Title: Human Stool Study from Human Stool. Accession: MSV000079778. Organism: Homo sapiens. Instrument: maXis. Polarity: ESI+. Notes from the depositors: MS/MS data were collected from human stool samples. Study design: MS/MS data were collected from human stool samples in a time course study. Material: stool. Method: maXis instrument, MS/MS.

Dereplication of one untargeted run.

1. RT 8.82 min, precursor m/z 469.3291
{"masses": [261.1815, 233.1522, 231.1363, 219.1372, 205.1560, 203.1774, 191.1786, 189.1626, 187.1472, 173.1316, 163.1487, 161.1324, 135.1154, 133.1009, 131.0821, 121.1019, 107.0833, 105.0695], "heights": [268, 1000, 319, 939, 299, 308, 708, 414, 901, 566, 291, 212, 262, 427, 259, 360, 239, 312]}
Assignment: The ion is C30H45O4+. (p = 0.90).
Fragment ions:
105.0695 C8H9+
133.1009 C10H13+
135.1154 C10H15+
161.1324 C12H17+
173.1316 C13H17+
187.1472 C14H19+
189.1626 C14H21+
191.1786 C14H23+
203.1774 C15H23+
205.1560 C14H21O+
219.1372 C14H19O2+
231.1363 C15H19O2+
233.1522 C15H21O2+
261.1815 C17H25O2+

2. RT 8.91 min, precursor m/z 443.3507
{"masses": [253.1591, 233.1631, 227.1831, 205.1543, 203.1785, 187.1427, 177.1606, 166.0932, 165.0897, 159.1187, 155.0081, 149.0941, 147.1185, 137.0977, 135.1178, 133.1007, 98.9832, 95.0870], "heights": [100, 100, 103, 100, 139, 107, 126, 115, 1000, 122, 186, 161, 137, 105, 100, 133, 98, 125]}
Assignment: The ion is C29H47O3+. (p = 0.90).
Fragment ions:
133.1007 C10H13+
149.0941 C10H13O+
165.0897 C10H13O2+
203.1785 C15H23+

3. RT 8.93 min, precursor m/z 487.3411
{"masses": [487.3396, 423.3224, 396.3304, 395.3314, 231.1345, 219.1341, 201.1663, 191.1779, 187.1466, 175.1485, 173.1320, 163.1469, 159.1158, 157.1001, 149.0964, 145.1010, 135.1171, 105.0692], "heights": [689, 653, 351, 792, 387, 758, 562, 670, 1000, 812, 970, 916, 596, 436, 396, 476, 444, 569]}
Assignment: The ion is C30H47O5+. (p = 1.00).
Fragment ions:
105.0692 C8H9+
135.1171 C10H15+
145.1010 C11H13+
149.0964 C10H13O+
157.1001 C12H13+
159.1158 C12H15+
163.1469 C12H19+
173.1320 C13H17+
175.1485 C13H19+
187.1466 C14H19+
191.1779 C14H23+
395.3314 C28H43O+ (C2H4O4 lost)
423.3224 C29H43O2+ (CH2O2 + H2O lost)
487.3396 C30H47O5+ precursor

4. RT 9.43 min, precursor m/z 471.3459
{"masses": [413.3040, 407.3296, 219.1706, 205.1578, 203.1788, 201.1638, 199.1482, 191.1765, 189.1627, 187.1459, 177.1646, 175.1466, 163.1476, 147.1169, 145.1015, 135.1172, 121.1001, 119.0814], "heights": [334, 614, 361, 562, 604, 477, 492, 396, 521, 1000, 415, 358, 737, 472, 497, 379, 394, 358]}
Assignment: Likely formula C30H46O4 ([M+H]+, ion C30H47O4+). Class: Prenol lipids. (p = 0.89).
Fragment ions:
121.1001 C9H13+
135.1172 C10H15+
145.1015 C11H13+
147.1169 C11H15+
163.1476 C12H19+
175.1466 C13H19+
187.1459 C14H19+
189.1627 C14H21+
199.1482 C15H19+
201.1638 C15H21+
203.1788 C15H23+
205.1578 C14H21O+
407.3296 C29H43O+ (CH2O2 + H2O lost)
413.3040 C27H41O3+ (C3H6O lost)

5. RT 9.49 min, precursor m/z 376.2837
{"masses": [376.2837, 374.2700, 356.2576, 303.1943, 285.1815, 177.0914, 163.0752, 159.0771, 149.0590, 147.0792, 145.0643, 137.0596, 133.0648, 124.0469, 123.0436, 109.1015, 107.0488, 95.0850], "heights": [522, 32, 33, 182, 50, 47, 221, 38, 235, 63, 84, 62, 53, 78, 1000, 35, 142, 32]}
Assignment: The ion is C23H38NO3+. Class: Phenols. (p = 0.99).
Fragment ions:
107.0488 C7H7O+
123.0436 C7H7O2+
133.0648 C9H9O+
137.0596 C8H9O2+
145.0643 C10H9O+
147.0792 C10H11O+
149.0590 C9H9O2+
163.0752 C10H11O2+
177.0914 C11H13O2+ (C12H25NO lost)
303.1943 C19H27O3+ (C4H11N lost)
376.2837 C23H38NO3+ precursor
